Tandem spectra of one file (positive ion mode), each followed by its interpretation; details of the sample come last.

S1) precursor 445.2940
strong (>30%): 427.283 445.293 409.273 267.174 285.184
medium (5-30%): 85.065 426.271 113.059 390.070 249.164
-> Ion formula C27H41O5+; adduct and structure open. Likely class: Steroids and steroid derivatives. tR 4.3 min.

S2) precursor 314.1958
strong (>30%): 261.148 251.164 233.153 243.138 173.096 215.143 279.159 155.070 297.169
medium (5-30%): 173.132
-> Fragments: 261.148 C16H21O3+, 251.164 C15H23O3+, 233.153 C15H21O2+. Ion formula C16H28NO5+; adduct and structure open. tR 4.3 min.

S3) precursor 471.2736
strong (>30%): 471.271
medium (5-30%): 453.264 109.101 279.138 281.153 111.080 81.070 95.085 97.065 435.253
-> Main product ions: 453.264 C28H37O5+, 279.138 C19H19O2+, 109.101 C8H13+. Ion formula C28H39O6+; adduct and structure open. tR 4.4 min.

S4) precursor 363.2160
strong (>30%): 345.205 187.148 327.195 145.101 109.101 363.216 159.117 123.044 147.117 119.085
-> Ion formula C21H31O5+; adduct and structure open. tR 4.3 min.

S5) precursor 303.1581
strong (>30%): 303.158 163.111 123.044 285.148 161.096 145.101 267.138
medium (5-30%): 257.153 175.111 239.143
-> Fragments: 285.148 C18H21O3+, 267.138 C18H19O2+, 163.111 C11H15O+, 161.096 C11H13O+, 145.101 C11H13+, 123.044 C7H7O2+. Ion formula C18H23O4+; adduct and structure open. tR 4.5 min.

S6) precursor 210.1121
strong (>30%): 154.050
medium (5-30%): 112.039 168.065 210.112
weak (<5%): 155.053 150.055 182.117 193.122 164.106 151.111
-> Fragment formulas: 154.050 C7H8NO3+, 112.039 C5H6NO2+. Ion C11H16NO3+, likely [M+H]+ of C11H15NO3; structure open. tR 4.3 min.

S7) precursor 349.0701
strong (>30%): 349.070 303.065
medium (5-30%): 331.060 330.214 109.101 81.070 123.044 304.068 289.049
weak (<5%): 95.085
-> Assigned ions: 331.060 C20H11O5+, 303.065 C19H11O4+. Ion formula probably C20H13O6+. tR 4.5 min.

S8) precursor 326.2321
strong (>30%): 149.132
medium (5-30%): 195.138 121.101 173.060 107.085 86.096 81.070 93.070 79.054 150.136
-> Ion formula C18H32NO4+; adduct and structure open. tR 4.4 min.

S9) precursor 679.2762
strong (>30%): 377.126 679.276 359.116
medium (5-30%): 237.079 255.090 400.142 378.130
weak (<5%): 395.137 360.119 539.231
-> Not annotated. tR 4.5 min.

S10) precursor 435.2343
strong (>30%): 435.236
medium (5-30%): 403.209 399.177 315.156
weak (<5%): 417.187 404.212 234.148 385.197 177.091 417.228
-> Assigned ions: 403.209 C21H32NaO6+, 315.156 C17H24NaO4+, 177.091 C11H13O2+. Ion C22H36NaO7+, likely [M+Na]+ of C22H36O7; structure open. tR 4.3 min.

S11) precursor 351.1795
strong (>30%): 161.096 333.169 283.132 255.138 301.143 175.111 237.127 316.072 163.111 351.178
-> Ion C19H27O6+, likely [M+H]+ of C19H26O6; structure open. tR 4.3 min.
Ranked candidates for C19H26O6 [M+H]+: COC(=O)C(C)=CCCC(C)=CCC1(CC(=O)O)CC(=O)CCC1=O (7%) | C=C(CCC(=O)O)C1CCC2(C)OC3=C(CC12)C(=O)C(OC)CC3O (in silico) (3%) | not listed (90%)

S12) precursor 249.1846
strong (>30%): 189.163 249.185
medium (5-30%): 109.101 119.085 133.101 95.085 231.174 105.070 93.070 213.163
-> Ion formula C16H25O2+; adduct and structure open. tR 4.3 min.

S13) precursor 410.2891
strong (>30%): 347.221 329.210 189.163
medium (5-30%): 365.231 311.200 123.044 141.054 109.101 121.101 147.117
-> Main product ions: 347.221 C21H31O4+, 329.210 C21H29O3+, 189.163 C14H21+. Ion C23H40NO5+, likely [M+NH4]+ of C23H36O5; structure open. Likely class: Prenol lipids. tR 4.5 min.

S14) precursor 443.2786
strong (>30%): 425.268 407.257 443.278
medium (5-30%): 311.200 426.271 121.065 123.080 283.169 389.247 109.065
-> Ion formula C27H39O5+; adduct and structure open. tR 4.3 min.

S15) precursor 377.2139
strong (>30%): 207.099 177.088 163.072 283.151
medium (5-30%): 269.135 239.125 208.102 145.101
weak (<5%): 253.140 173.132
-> Fragment formulas: 283.151 C11H19N6O3+, 207.099 C8H11N6O+, 177.088 C7H9N6+, 163.072 C6H7N6+. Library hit: COCN(CO)c1nc(N(COC)COC)nc(N(COC)COC)n1; C14H28N6O6; [M+H]+. Regioisomers cannot be ruled out by MS2. tR 4.4 min.

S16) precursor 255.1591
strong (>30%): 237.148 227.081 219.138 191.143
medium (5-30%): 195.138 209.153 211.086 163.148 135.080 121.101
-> Peaks explained: 237.148 C14H21O3+, 219.138 C14H19O2+. Ion C14H23O4+, likely [M+H]+ of C14H22O4; structure open. tR 4.5 min.

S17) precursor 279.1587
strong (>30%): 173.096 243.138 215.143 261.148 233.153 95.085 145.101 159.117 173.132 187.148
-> Ion formula C16H23O4+; adduct and structure open. tR 4.3 min.

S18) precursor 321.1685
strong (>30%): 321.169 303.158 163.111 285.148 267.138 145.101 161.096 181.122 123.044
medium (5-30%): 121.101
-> Level 4: C18H24O5 | [M+H]+. tR 4.3 min.

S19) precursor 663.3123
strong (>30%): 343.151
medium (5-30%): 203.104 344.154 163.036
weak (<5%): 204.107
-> Ion formula C36H48NaO10+; adduct and structure open. tR 4.5 min.

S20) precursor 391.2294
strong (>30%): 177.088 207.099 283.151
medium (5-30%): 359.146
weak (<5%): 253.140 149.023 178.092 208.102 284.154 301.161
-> Assigned ions: 207.099 C8H11N6O+, 177.088 C7H9N6+. C15H30N6O6, seen as [M+H]+. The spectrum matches Hexa(methoxymethyl)melamine, O(C)CN(COC)c1nc(N(COC)COC)nc(N(COC)COC)n1 (MSI level 2). No standard was run, so an isomer is possible. Compound class: Organonitrogen compounds. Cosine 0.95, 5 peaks. tR 4.4 min.

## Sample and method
Organism: Alternaria
MS platform: Q Exactive
Study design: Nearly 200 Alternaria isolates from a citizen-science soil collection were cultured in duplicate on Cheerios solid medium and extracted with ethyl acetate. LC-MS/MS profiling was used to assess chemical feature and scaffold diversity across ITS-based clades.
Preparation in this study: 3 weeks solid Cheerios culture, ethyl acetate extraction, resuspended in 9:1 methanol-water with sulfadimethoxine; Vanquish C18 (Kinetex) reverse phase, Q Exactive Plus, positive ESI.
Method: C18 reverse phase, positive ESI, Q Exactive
Extract: ethyl acetate
Material: fungal culture extract
Time: 3 weeks
Title: Chemical and Genetic Fungal Diversity
